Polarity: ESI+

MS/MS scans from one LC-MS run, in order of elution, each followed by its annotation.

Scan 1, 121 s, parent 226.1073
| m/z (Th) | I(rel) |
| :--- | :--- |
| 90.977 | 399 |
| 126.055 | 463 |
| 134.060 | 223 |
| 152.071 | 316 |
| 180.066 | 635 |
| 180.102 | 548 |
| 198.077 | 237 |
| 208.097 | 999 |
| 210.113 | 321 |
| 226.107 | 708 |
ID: Likely formula C11H15NO4 ([M+H]+, ion C11H16NO4+).
Peaks:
- 226.107: precursor
- 208.097: C11H14NO3+
- 198.077: C9H12NO4+
- 180.102: C10H14NO2+
- 180.066: C9H10NO3+
- 152.071: C8H10NO2+
- 134.060: C8H8NO+
- 126.055: C6H8NO2+

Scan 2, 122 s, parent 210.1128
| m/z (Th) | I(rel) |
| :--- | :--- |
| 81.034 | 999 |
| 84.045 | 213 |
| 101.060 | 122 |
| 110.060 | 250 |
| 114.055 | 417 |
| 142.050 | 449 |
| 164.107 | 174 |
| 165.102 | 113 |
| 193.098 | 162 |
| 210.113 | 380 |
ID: Ion formula C11H16NO3+; adduct and structure open.
Peaks:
- 210.113: precursor
- 164.107: C10H14NO+
- 142.050: C6H8NO3+
- 114.055: C5H8NO2+
- 110.060: C6H8NO+
- 101.060: C5H9O2+
- 84.045: C4H6NO+
- 81.034: C5H5O+

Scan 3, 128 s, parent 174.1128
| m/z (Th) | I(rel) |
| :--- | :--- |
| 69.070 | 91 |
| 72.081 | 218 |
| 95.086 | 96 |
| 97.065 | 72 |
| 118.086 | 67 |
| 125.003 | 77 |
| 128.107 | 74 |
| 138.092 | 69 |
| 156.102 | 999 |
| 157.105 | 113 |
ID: Ion formula C8H16NO3+; adduct and structure open.
Peaks:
- 156.102: C8H14NO2+
- 138.092: C8H12NO+
- 128.107: C7H14NO+
- 118.086: C5H12NO2+
- 97.065: C6H9O+
- 95.086: C7H11+
- 72.081: C4H10N+
- 69.070: C5H9+

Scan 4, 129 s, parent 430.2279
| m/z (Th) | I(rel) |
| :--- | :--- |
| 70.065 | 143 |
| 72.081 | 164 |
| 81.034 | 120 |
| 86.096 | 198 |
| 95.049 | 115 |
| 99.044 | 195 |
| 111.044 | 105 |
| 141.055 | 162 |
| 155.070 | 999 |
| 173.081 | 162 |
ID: Likely formula C17H32O11 ([M+NH4]+, ion C17H36NO11+). Likely class: Organooxygen compounds.
Peaks:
- 173.081: C8H13O4+
- 155.070: C8H11O3+
- 141.055: C7H9O3+
- 111.044: C6H7O2+
- 99.044: C5H7O2+
- 95.049: C6H7O+
- 81.034: C5H5O+

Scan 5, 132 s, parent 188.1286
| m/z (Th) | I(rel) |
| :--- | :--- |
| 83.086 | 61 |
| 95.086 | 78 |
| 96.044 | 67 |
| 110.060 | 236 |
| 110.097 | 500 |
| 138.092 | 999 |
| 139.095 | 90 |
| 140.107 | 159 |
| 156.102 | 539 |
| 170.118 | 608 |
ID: Likely formula C9H17NO3 ([M+H]+, ion C9H18NO3+).
Peaks:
- 170.118: C9H16NO2+
- 156.102: C8H14NO2+
- 140.107: C8H14NO+
- 138.092: C8H12NO+
- 110.097: C7H12N+
- 110.060: C6H8NO+
- 96.044: C5H6NO+
- 95.086: C7H11+
- 83.086: C6H11+

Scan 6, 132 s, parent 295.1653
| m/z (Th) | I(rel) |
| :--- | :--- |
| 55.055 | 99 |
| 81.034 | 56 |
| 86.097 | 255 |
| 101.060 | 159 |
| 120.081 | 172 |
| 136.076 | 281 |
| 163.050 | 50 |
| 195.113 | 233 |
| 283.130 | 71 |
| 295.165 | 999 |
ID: Likely formula C15H22N2O4 ([M+H]+, ion C15H23N2O4+). Likely class: Carboxylic acids and derivatives.
Candidates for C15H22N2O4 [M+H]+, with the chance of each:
- 2-(6-aminohexanoylamino)-3-(4-hydroxyphenyl)propanoic acid, NCCCCCC(=O)NC(Cc1ccc(O)cc1)C(=O)O, p=17%
- H-Leu-Tyr-OH, CC(C)CC(N)C(=O)NC(Cc1ccc(O)cc1)C(=O)O, p=4%
- H-Tyr-Ile-OH, CCC(C)C(NC(=O)C(N)Cc1ccc(O)cc1)C(=O)O, p=3%
- Ile-Tyr, CCC(C)C(N)C(=O)NC(Cc1ccc(O)cc1)C(=O)O, p=3%
- not listed, p=73%
Peaks:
- 295.165: precursor
- 195.113: C10H15N2O2+
- 163.050: C8H7N2O2+
- 136.076: C8H10NO+
- 120.081: C8H10N+
- 101.060: C5H9O2+
- 86.097: C5H12N+
- 81.034: C5H5O+
- 55.055: C4H7+

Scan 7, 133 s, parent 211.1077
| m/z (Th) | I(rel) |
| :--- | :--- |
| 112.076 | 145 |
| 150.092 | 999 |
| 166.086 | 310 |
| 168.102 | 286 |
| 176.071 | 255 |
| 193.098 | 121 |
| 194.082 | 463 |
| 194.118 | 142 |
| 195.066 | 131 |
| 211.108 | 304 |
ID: Ion formula C10H15N2O3+; adduct and structure open.
Peaks:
- 211.108: precursor
- 194.082: C10H12NO3+
- 193.098: C10H13N2O2+
- 176.071: C10H10NO2+
- 168.102: C9H14NO2+
- 166.086: C9H12NO2+
- 150.092: C9H12NO+
- 112.076: C6H10NO+

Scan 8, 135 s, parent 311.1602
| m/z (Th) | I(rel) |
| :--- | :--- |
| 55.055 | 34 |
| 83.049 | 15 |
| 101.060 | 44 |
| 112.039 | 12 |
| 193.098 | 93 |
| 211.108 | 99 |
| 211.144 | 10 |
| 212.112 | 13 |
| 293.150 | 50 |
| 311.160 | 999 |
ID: Best ion formula, uncertain: C15H23N2O5+.
Candidates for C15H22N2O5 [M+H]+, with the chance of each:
- 5-[[3-(4-carboxybutoxy)-2-pyridinyl]amino]pentanoic acid, O=C(O)CCCCNc1ncccc1OCCCCC(=O)O, p=31%
- O=C(O)CCCCN(CCCCC(=O)O)c1ncccc1O (in silico), p=3%
- not listed, p=66%
Peaks:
- 311.160: precursor
- 293.150: C15H21N2O4+
- 211.144: C11H19N2O2+
- 211.108: C10H15N2O3+
- 193.098: C10H13N2O2+
- 112.039: C5H6NO2+
- 101.060: C5H9O2+
- 83.049: C5H7O+
- 55.055: C4H7+

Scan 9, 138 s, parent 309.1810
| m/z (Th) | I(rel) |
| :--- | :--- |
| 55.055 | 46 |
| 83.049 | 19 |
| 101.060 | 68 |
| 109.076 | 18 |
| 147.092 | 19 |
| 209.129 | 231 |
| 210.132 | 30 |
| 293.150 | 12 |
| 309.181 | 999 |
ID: Best ion formula, uncertain: C16H25N2O4+.
Peaks:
- 309.181: precursor
- 293.150: C15H21N2O4+
- 209.129: C11H17N2O2+
- 147.092: C9H11N2+
- 109.076: C6H9N2+
- 101.060: C5H9O2+
- 83.049: C5H7O+
- 55.055: C4H7+

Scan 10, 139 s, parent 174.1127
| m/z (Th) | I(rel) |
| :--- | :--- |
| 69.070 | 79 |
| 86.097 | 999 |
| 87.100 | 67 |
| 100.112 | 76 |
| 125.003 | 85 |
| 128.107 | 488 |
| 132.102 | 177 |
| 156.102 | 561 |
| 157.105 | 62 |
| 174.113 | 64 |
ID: Likely formula C8H15NO3 ([M+H]+, ion C8H16NO3+).
Candidates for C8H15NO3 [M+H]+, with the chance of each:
- N-acetyl-l-leucine, CC(=O)NC(CC(C)C)C(=O)O, p=8%
- acetyl (2S,3S)-2-amino-3-methylpentanoate, CCC(C)C(N)C(=O)OC(C)=O, p=4%
- N-Acetyl-allo-isoleucine, CCC(C)C(NC(C)=O)C(=O)O, p=4%
- N-acetyl-d-norleucine, CCCCC(NC(C)=O)C(=O)O, p=3%
- not listed, p=81%
Peaks:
- 174.113: precursor
- 156.102: C8H14NO2+
- 132.102: C6H14NO2+
- 128.107: C7H14NO+
- 100.112: C6H14N+
- 86.097: C5H12N+
- 69.070: C5H9+

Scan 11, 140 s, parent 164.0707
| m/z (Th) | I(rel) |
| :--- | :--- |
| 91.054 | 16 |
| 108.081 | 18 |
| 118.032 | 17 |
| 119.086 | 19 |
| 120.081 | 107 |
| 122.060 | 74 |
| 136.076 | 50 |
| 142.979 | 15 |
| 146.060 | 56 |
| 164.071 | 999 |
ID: Ion formula C9H10NO2+; adduct and structure open. May be an in-source fragment.
Peaks:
- 164.071: precursor
- 146.060: C9H8NO+
- 136.076: C8H10NO+
- 122.060: C7H8NO+
- 120.081: C8H10N+
- 108.081: C7H10N+
- 91.054: C7H7+

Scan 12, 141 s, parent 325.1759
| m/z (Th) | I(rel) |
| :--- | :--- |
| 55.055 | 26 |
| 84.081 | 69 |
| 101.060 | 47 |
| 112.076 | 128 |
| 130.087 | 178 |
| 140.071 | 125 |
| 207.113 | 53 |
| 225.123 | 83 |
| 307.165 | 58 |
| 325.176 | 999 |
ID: Ion formula C16H25N2O5+; adduct and structure open.
Peaks:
- 325.176: precursor
- 307.165: C16H23N2O4+
- 225.123: C11H17N2O3+
- 207.113: C11H15N2O2+
- 140.071: C7H10NO2+
- 130.087: C6H12NO2+
- 112.076: C6H10NO+
- 101.060: C5H9O2+
- 84.081: C5H10N+
- 55.055: C4H7+

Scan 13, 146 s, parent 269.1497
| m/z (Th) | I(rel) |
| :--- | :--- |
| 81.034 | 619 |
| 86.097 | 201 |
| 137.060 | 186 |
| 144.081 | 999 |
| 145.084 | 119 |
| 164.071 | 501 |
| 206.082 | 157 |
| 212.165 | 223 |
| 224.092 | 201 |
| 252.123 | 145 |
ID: Ion formula C13H21N2O4+; adduct and structure open.
Peaks:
- 252.123: C13H18NO4+
- 224.092: C11H14NO4+
- 206.082: C11H12NO3+
- 164.071: C9H10NO2+
- 144.081: C10H10N+
- 137.060: C8H9O2+
- 86.097: C5H12N+
- 81.034: C5H5O+

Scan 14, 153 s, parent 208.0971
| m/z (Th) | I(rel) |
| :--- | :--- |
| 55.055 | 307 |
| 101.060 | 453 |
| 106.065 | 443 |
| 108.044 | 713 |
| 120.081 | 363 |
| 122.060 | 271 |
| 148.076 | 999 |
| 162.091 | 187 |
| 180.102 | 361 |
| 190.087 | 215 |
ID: Best ion formula, uncertain: C11H14NO3+.
Peaks:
- 190.087: C11H12NO2+
- 180.102: C10H14NO2+
- 162.091: C10H12NO+
- 148.076: C9H10NO+
- 122.060: C7H8NO+
- 120.081: C8H10N+
- 108.044: C6H6NO+
- 106.065: C7H8N+
- 101.060: C5H9O2+
- 55.055: C4H7+

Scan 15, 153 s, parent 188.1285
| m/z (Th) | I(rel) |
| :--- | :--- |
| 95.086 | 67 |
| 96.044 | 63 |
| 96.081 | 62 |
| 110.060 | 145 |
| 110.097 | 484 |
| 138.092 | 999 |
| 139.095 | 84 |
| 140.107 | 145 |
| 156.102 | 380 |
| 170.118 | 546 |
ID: Likely formula C9H17NO3 ([M+H]+, ion C9H18NO3+).
Peaks:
- 170.118: C9H16NO2+
- 156.102: C8H14NO2+
- 140.107: C8H14NO+
- 138.092: C8H12NO+
- 110.097: C7H12N+
- 110.060: C6H8NO+
- 96.081: C6H10N+
- 96.044: C5H6NO+
- 95.086: C7H11+

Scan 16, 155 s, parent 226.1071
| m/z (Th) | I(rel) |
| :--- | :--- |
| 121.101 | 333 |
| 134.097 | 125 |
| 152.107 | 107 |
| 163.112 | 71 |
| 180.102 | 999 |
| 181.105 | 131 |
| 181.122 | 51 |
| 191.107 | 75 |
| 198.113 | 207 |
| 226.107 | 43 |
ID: Likely formula C11H15NO4 ([M+H]+, ion C11H16NO4+).
Peaks:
- 226.107: precursor
- 198.113: C10H16NO3+
- 180.102: C10H14NO2+
- 152.107: C9H14NO+
- 134.097: C9H12N+
- 121.101: C9H13+

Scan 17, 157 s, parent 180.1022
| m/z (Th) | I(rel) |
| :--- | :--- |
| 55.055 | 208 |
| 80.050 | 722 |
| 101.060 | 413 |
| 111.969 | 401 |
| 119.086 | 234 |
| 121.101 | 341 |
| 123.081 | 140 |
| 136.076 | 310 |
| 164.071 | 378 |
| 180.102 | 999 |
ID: Ion formula C10H14NO2+; adduct and structure open.
Peaks:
- 180.102: precursor
- 164.071: C9H10NO2+
- 136.076: C8H10NO+
- 123.081: C8H11O+
- 121.101: C9H13+
- 119.086: C9H11+
- 101.060: C5H9O2+
- 80.050: C5H6N+
- 55.055: C4H7+

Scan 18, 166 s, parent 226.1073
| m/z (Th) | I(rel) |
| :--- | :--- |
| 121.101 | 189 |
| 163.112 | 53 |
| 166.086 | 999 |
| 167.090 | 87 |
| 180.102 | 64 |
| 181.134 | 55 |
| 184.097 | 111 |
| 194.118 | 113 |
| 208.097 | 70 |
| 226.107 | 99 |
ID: Ion formula C11H16NO4+; adduct and structure open.
Peaks:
- 226.107: precursor
- 208.097: C11H14NO3+
- 184.097: C9H14NO3+
- 180.102: C10H14NO2+
- 166.086: C9H12NO2+
- 121.101: C9H13+

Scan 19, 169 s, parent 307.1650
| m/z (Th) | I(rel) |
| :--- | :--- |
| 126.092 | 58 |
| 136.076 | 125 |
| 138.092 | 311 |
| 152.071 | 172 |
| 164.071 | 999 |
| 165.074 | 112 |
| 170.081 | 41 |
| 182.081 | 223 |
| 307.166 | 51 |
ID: Ion formula C16H23N2O4+; adduct and structure open.
Peaks:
- 307.166: precursor
- 182.081: C9H12NO3+
- 170.081: C8H12NO3+
- 164.071: C9H10NO2+
- 152.071: C8H10NO2+
- 138.092: C8H12NO+
- 136.076: C8H10NO+
- 126.092: C7H12NO+

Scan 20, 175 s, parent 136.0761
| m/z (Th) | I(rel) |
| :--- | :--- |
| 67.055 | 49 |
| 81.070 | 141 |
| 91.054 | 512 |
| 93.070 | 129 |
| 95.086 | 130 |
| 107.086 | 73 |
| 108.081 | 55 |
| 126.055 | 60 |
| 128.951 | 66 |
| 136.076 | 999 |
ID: Ion formula C8H10NO+; adduct and structure open.
Peaks:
- 136.076: precursor
- 108.081: C7H10N+
- 93.070: C7H9+
- 91.054: C7H7+
- 81.070: C6H9+
- 67.055: C5H7+

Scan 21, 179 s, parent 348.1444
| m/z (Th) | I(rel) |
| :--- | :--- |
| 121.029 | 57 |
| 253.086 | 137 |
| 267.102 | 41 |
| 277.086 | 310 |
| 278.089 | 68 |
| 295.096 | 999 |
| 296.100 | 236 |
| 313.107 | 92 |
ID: Ion formula C18H22NO6+; adduct and structure open.
Peaks:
- 313.107: C18H17O5+
- 295.096: C18H15O4+
- 277.086: C18H13O3+
- 267.102: C17H15O3+
- 253.086: C16H13O3+
- 121.029: C7H5O2+

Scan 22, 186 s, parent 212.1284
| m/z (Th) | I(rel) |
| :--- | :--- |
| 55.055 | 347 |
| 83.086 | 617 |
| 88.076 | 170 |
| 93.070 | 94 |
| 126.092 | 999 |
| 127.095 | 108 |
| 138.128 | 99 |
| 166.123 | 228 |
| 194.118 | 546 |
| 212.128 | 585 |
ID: Ion formula C11H18NO3+; adduct and structure open.
Peaks:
- 212.128: precursor
- 194.118: C11H16NO2+
- 166.123: C10H16NO+
- 138.128: C9H16N+
- 126.092: C7H12NO+
- 93.070: C7H9+
- 88.076: C4H10NO+
- 83.086: C6H11+
- 55.055: C4H7+

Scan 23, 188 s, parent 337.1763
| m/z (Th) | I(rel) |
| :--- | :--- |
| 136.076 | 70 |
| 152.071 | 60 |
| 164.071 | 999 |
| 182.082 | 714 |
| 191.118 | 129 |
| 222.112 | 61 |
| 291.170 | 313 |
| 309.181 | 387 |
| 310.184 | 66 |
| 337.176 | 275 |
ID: Ion formula C17H25N2O5+; adduct and structure open.
Peaks:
- 337.176: precursor
- 309.181: C16H25N2O4+
- 291.170: C16H23N2O3+
- 222.112: C12H16NO3+
- 191.118: C11H15N2O+
- 182.082: C9H12NO3+
- 164.071: C9H10NO2+
- 152.071: C8H10NO2+
- 136.076: C8H10NO+

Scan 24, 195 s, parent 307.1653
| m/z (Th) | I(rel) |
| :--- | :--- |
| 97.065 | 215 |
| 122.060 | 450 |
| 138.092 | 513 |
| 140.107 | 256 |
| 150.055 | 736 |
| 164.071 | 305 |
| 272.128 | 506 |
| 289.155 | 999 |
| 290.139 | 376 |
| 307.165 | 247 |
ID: Ion formula C16H23N2O4+; adduct and structure open.
Peaks:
- 307.165: precursor
- 290.139: C16H20NO4+
- 289.155: C16H21N2O3+
- 272.128: C16H18NO3+
- 164.071: C9H10NO2+
- 150.055: C8H8NO2+
- 140.107: C8H14NO+
- 138.092: C8H12NO+
- 122.060: C7H8NO+
- 97.065: C6H9O+

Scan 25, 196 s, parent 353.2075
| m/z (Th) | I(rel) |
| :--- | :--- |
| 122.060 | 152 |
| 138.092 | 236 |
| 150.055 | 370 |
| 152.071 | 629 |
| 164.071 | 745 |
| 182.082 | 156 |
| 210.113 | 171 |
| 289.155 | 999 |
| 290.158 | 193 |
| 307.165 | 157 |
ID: Best ion formula, uncertain: C18H29N2O5+. This ion alone may not settle the call.
Peaks:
- 307.165: C16H23N2O4+
- 289.155: C16H21N2O3+
- 210.113: C11H16NO3+
- 182.082: C9H12NO3+
- 164.071: C9H10NO2+
- 152.071: C8H10NO2+
- 150.055: C8H8NO2+
- 138.092: C8H12NO+
- 122.060: C7H8NO+

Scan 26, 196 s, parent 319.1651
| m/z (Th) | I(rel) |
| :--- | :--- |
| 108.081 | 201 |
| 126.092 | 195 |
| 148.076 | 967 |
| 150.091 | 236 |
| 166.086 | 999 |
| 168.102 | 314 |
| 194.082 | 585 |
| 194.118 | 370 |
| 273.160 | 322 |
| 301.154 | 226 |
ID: Likely formula C17H22N2O4 ([M+H]+, ion C17H23N2O4+).
Peaks:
- 301.154: C17H21N2O3+
- 273.160: C16H21N2O2+
- 194.118: C11H16NO2+
- 194.082: C10H12NO3+
- 168.102: C9H14NO2+
- 166.086: C9H12NO2+
- 150.091: C9H12NO+
- 148.076: C9H10NO+
- 126.092: C7H12NO+
- 108.081: C7H10N+

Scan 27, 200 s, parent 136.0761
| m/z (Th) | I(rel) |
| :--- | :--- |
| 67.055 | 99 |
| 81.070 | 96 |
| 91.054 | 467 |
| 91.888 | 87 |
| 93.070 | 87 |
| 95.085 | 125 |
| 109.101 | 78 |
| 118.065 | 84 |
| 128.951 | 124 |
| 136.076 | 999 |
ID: Ion formula C8H10NO+; adduct and structure open.
Peaks:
- 136.076: precursor
- 118.065: C8H8N+
- 93.070: C7H9+
- 91.054: C7H7+
- 81.070: C6H9+
- 67.055: C5H7+

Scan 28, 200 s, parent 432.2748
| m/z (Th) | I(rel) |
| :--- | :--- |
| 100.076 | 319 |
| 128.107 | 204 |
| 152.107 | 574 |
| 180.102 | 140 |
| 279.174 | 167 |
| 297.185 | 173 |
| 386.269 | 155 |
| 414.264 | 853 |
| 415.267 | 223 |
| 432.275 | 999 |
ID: Ion formula C25H38NO5+; adduct and structure open.
Candidates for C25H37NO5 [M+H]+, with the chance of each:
- Phomacin B, CC1=CC2C=C(C)C(C)C3C(CC(C)C)NC(=O)C23OC(=O)C=CC(O)CC(CO)C1, p=7%
- Aspochalasin R, COC1CC(=O)C23C(=O)NC(CC(C)C)C2C(C)C(C)=CC3C=C(C)CCC(O)C1=O, p=4%
- not listed, p=89%
Peaks:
- 432.275: precursor
- 414.264: C25H36NO4+
- 386.269: C24H36NO3+
- 297.185: C20H25O2+
- 180.102: C10H14NO2+
- 152.107: C9H14NO+
- 128.107: C7H14NO+
- 100.076: C5H10NO+

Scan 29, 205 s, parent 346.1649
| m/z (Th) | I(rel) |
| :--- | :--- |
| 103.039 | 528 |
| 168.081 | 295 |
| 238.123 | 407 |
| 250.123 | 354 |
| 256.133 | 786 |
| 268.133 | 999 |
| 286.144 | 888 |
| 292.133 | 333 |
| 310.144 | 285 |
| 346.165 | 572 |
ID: Likely formula C19H23NO5 ([M+H]+, ion C19H24NO5+).
Peaks:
- 346.165: precursor
- 310.144: C19H20NO3+
- 292.133: C19H18NO2+
- 286.144: C17H20NO3+
- 268.133: C17H18NO2+
- 256.133: C16H18NO2+
- 250.123: C17H16NO+
- 238.123: C16H16NO+
- 168.081: C12H10N+
- 103.039: C4H7O3+

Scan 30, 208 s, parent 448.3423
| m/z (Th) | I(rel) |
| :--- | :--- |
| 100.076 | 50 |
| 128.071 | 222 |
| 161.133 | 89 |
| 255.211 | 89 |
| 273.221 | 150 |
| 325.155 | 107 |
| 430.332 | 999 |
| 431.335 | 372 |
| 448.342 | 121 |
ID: Ion formula C27H46NO4+; adduct and structure open. Likely class: Steroids and steroid derivatives.
Peaks:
- 448.342: precursor
- 430.332: C27H44NO3+
- 273.221: C19H29O+
- 255.211: C19H27+
- 161.133: C12H17+
- 128.071: C6H10NO2+
- 100.076: C5H10NO+
